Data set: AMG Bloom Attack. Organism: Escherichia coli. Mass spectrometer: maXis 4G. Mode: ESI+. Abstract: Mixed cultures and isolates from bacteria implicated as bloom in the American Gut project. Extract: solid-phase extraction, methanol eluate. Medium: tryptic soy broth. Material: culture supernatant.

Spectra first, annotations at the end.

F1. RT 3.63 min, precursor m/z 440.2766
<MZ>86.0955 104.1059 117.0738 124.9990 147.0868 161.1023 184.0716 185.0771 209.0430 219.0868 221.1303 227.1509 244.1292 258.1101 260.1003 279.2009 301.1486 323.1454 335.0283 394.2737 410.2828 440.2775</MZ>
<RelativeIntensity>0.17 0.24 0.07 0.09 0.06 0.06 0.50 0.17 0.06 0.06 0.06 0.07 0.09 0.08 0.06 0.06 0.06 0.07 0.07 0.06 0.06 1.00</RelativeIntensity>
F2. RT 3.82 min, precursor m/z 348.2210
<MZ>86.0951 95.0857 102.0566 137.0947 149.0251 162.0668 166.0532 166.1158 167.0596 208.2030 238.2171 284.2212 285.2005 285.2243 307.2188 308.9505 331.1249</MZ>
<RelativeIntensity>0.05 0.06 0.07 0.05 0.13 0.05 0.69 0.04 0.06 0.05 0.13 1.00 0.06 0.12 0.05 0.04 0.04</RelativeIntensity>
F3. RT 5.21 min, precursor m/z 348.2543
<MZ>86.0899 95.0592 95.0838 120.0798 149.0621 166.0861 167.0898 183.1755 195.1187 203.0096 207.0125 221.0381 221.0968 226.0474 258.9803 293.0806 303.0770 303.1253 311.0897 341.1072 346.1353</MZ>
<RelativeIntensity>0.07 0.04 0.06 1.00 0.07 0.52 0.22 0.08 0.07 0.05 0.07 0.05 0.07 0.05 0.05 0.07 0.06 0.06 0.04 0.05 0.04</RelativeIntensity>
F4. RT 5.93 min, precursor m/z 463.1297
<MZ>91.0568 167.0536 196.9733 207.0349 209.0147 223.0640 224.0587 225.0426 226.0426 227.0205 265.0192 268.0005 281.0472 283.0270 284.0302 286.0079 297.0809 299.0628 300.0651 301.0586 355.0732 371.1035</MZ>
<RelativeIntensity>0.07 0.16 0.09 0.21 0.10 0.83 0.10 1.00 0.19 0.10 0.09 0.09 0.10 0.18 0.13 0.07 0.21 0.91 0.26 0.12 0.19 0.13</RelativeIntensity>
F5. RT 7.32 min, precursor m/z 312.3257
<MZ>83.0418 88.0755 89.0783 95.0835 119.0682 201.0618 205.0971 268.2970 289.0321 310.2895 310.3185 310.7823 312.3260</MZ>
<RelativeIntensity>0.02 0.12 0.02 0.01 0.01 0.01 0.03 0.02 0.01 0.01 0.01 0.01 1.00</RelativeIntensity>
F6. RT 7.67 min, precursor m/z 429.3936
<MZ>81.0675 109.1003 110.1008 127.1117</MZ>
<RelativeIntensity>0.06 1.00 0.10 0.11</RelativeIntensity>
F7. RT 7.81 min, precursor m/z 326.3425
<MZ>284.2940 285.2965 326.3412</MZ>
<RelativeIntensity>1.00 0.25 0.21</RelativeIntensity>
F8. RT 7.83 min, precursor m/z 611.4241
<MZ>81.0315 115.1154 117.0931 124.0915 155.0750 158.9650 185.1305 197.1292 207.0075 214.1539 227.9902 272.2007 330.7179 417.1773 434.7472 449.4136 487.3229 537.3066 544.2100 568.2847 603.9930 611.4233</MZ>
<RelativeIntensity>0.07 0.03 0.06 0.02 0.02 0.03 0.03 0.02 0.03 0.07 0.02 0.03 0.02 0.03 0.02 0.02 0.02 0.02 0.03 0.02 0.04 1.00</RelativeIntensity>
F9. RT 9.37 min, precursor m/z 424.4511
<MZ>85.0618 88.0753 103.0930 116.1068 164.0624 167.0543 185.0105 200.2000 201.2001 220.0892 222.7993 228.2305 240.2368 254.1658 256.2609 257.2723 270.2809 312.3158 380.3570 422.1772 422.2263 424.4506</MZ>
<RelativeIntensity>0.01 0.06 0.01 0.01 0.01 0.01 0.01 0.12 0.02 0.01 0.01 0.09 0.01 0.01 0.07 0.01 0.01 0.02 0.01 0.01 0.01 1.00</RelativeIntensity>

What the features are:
F1 (440.2766): Level 3: LPC 12:0 | C20H42NO7P | [M+H]+.
Peak assignments: 86.0955 C5H12N+; 104.1059 C5H14NO+; 124.9990 C2H6O4P+; 184.0716 C5H15NO4P+; 221.1303 C17H17+; 244.1292 C8H23NO5P+; 440.2775 C20H43NO7P+ (precursor)
F2 (348.2210): C17H34NO4S+; most likely C17H33NO4S as [M+H]+. No structure assigned. Class: Carboxylic acids and derivatives.
Peak assignments: 86.0951 C5H12N+; 95.0857 C7H11+; 137.0947 C9H13O+; 166.0532 C5H12NO3S+; 284.2212 C16H30NO3+ (CH4OS lost)
Possible structures for C17H33NO4S [M+H]+ (probability): 2-(dodecanoylamino)-4-methylsulfinylbutanoic acid, CCCCCCCCCCCC(=O)NC(CCS(C)=O)C(=O)O (in silico) (0.15); something else (0.85)
F3 (348.2543): Ion formula C21H34NO3+; adduct and structure open. Class: Carboxylic acids and derivatives.
Peak assignments: 120.0798 C8H10N+; 166.0861 C9H12NO2+
F4 (463.1297): Ion formula C23H22F3N2O3S+; adduct and structure open.
Peak assignments: 91.0568 C4H11S+; 167.0536 C6H12FO2S+; 223.0640 C14H8FN2+; 355.0732 C21H14F3S+
F5 (312.3257): Ion formula C20H42NO+; adduct and structure open.
Peak assignments: 88.0755 C4H10NO+; 268.2970 C18H38N+ (C2H4O lost); 312.3260 C20H42NO+ (precursor)
Possible structures for C20H41NO [M+H]+ (probability): 4-hexadecylmorpholine, CCCCCCCCCCCCCCCCN1CCOCC1 (0.09); Icosanamide, CCCCCCCCCCCCCCCCCCCC(N)=O (0.07); something else (0.84)
F6 (429.3936): Ion formula C26H53O4+; adduct and structure open. Another ion of the same compound would help confirm this.
Peak assignments: 109.1003 C8H13+; 127.1117 C8H15O+
F7 (326.3425): C21H44NO+; most likely C21H43NO as [M+H]+. No structure assigned. Class: Fatty Acyls.
Peak assignments: 284.2940 C18H38NO+ (C3H6 lost); 326.3412 C21H44NO+ (precursor)
Possible structures for C21H43NO [M+H]+ (probability): N-propan-2-yloctadecanamide, CCCCCCCCCCCCCCCCCC(=O)NC(C)C (0.33); 16-methyl-N-propan-2-ylheptadecanamide, CC(C)CCCCCCCCCCCCCCC(=O)NC(C)C (0.03); something else (0.64)
F8 (611.4241): No confident match or formula.
F9 (424.4511): C28H58NO+; most likely C28H57NO as [M+H]+. No structure assigned. Class: Fatty Acyls.
Peak assignments: 88.0753 C4H10NO+; 116.1068 C6H14NO+; 200.2000 C12H26NO+; 228.2305 C14H30NO+; 256.2609 C16H34NO+; 424.4506 C28H58NO+ (precursor)
Possible structures for C28H57NO [M+H]+ (probability): N-dodecylhexadecanamide, CCCCCCCCCCCCCCCC(=O)NCCCCCCCCCCCC (0.29); N-hexadecyldodecanamide, CCCCCCCCCCCCCCCCNC(=O)CCCCCCCCCCC (0.26); N-tetradecyltetradecanamide, CCCCCCCCCCCCCCNC(=O)CCCCCCCCCCCCC (0.12); something else (0.33)
